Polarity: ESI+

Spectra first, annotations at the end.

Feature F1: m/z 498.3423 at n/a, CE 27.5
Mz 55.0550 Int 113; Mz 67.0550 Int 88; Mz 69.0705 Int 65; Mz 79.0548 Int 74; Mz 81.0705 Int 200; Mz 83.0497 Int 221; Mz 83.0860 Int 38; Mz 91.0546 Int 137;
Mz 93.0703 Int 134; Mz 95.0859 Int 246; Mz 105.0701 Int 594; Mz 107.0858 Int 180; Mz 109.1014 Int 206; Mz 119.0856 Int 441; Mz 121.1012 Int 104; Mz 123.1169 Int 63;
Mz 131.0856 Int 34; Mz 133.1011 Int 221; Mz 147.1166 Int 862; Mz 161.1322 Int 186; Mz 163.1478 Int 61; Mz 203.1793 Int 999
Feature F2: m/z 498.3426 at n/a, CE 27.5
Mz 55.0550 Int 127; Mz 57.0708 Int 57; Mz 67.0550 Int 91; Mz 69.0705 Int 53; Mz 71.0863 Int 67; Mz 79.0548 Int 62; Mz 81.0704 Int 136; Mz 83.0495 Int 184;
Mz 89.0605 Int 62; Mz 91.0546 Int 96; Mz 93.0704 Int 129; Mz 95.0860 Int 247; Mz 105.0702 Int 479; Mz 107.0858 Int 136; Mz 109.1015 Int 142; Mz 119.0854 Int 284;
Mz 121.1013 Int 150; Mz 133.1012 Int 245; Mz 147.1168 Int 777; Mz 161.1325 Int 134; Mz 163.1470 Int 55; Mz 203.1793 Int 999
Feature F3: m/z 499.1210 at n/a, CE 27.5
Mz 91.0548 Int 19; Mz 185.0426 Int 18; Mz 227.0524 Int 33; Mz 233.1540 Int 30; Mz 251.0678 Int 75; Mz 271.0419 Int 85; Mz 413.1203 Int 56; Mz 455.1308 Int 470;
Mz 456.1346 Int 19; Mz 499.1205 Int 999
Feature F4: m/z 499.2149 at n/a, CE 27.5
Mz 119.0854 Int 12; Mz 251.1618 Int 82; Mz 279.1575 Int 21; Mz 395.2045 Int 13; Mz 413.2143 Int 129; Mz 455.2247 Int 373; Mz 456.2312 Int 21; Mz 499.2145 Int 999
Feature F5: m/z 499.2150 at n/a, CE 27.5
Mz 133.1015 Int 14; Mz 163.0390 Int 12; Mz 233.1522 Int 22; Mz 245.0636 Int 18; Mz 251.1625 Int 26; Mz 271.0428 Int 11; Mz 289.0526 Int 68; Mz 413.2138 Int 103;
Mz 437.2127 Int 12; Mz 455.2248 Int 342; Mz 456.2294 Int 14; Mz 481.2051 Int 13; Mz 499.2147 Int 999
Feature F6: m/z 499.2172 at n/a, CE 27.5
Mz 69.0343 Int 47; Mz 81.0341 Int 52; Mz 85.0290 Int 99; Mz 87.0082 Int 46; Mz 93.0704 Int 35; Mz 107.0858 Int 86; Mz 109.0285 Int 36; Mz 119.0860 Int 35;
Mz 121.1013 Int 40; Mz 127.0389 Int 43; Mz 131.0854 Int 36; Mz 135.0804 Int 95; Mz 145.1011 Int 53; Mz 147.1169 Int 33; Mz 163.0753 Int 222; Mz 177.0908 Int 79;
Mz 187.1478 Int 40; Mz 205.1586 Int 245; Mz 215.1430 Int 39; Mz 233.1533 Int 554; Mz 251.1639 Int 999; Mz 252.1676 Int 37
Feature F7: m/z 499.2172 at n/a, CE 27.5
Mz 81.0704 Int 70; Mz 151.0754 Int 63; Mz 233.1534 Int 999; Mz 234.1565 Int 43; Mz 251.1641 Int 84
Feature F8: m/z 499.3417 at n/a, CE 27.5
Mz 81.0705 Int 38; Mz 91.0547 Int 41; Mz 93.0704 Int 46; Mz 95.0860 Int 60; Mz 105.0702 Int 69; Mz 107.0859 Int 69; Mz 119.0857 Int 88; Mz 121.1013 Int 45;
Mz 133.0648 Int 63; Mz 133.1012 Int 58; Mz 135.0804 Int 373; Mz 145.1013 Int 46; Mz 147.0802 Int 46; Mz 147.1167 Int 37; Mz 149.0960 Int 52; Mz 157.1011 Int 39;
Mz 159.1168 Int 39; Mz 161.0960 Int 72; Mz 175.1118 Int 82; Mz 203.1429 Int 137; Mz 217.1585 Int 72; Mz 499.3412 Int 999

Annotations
F1 (498.3423): C27H48NO7+; most likely C27H44O7 as [M+NH4]+. No structure assigned. Likely class: Prenol lipids. (p = 0.99).
Fragment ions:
m/z 55.0550 C4H7+
m/z 67.0550 C5H7+
m/z 69.0705 C5H9+
m/z 79.0548 C6H7+
m/z 81.0705 C6H9+
m/z 83.0497 C5H7O+
m/z 91.0546 C7H7+
m/z 93.0703 C7H9+
m/z 95.0859 C7H11+
m/z 105.0701 C8H9+
m/z 107.0858 C8H11+
m/z 109.1014 C8H13+
m/z 119.0856 C9H11+
m/z 121.1012 C9H13+
m/z 123.1169 C9H15+
m/z 133.1011 C10H13+
m/z 147.1166 C11H15+
m/z 161.1322 C12H17+
m/z 163.1478 C12H19+
m/z 203.1793 C15H23+
F2 (498.3426): C27H48NO7+; most likely C27H44O7 as [M+NH4]+. No structure assigned.
Fragment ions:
m/z 55.0550 C4H7+
m/z 57.0708 C4H9+
m/z 67.0550 C5H7+
m/z 69.0705 C5H9+
m/z 71.0863 C5H11+
m/z 79.0548 C6H7+
m/z 81.0704 C6H9+
m/z 83.0495 C5H7O+
m/z 91.0546 C7H7+
m/z 93.0704 C7H9+
m/z 95.0860 C7H11+
m/z 105.0702 C8H9+
m/z 107.0858 C8H11+
m/z 109.1015 C8H13+
m/z 119.0854 C9H11+
m/z 121.1013 C9H13+
m/z 133.1012 C10H13+
m/z 147.1168 C11H15+
m/z 161.1325 C12H17+
m/z 203.1793 C15H23+
F3 (499.1210): C23H24NaO11+; most likely C23H24O11 as [M+Na]+. No structure assigned.
Fragment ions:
m/z 91.0548 C7H7+
m/z 227.0524 C8H12NaO6+
m/z 233.1540 C15H21O2+
m/z 251.0678 C14H12NaO3+
m/z 271.0419 C9H12NaO8+
m/z 413.1203 C20H22NaO8+ (C3H2O3 lost)
m/z 455.1308 C22H24NaO9+ (CO2 lost)
m/z 499.1205 precursor
Chance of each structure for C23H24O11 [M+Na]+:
O=C(O)CC(=O)OCC1OC(Oc2ccccc2COC(=O)c2ccccc2)C(O)C(O)C1O (in silico), p=20%
none of these, p=80%
F4 (499.2149): C22H36NaO11+; most likely C22H36O11 as [M+Na]+. No structure assigned. (p = 0.97).
Fragment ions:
m/z 251.1618 C13H24NaO3+
m/z 279.1575 C14H24NaO4+
m/z 413.2143 C19H34NaO8+ (C3H2O3 lost)
m/z 455.2247 C21H36NaO9+ (CO2 lost)
m/z 499.2145 precursor
F5 (499.2150): C22H36NaO11+; most likely C22H36O11 as [M+Na]+. No structure assigned. (p = 0.91).
Fragment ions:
m/z 133.1015 C10H13+
m/z 233.1522 C13H22NaO2+
m/z 245.0636 C8H14NaO7+
m/z 251.1625 C13H24NaO3+
m/z 289.0526 C9H14NaO9+
m/z 413.2138 C19H34NaO8+ (C3H2O3 lost)
m/z 455.2248 C21H36NaO9+ (CO2 lost)
m/z 499.2147 precursor
F6 (499.2172): The ion is C24H35O11+. (p = 1.00).
Fragment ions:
m/z 69.0343 C4H5O+
m/z 81.0341 C5H5O+
m/z 85.0290 C4H5O2+
m/z 87.0082 C3H3O3+
m/z 107.0858 C8H11+
m/z 121.1013 C9H13+
m/z 127.0389 C6H7O3+
m/z 135.0804 C9H11O+
m/z 145.1011 C11H13+
m/z 163.0753 C10H11O2+
m/z 177.0908 C11H13O2+
m/z 187.1478 C14H19+
m/z 205.1586 C14H21O+
m/z 233.1533 C15H21O2+
m/z 251.1639 C15H23O3+
F7 (499.2172): Tentative composition C24H35O11+. Likely class: Prenol lipids.
Fragment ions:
m/z 81.0704 C6H9+
m/z 151.0754 C9H11O2+
m/z 233.1534 C15H21O2+
m/z 251.1641 C15H23O3+
F8 (499.3417): C31H47O5+; most likely C31H46O5 as [M+H]+. No structure assigned.
Fragment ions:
m/z 81.0705 C6H9+
m/z 91.0547 C7H7+
m/z 93.0704 C7H9+
m/z 95.0860 C7H11+
m/z 105.0702 C8H9+
m/z 107.0859 C8H11+
m/z 119.0857 C9H11+
m/z 121.1013 C9H13+
m/z 133.0648 C9H9O+
m/z 133.1012 C10H13+
m/z 135.0804 C9H11O+
m/z 145.1013 C11H13+
m/z 147.0802 C10H11O+
m/z 147.1167 C11H15+
m/z 149.0960 C10H13O+
m/z 157.1011 C12H13+
m/z 159.1168 C12H15+
m/z 161.0960 C11H13O+
m/z 175.1118 C12H15O+
m/z 203.1429 C14H19O+
m/z 217.1585 C15H21O+
m/z 499.3412 precursor
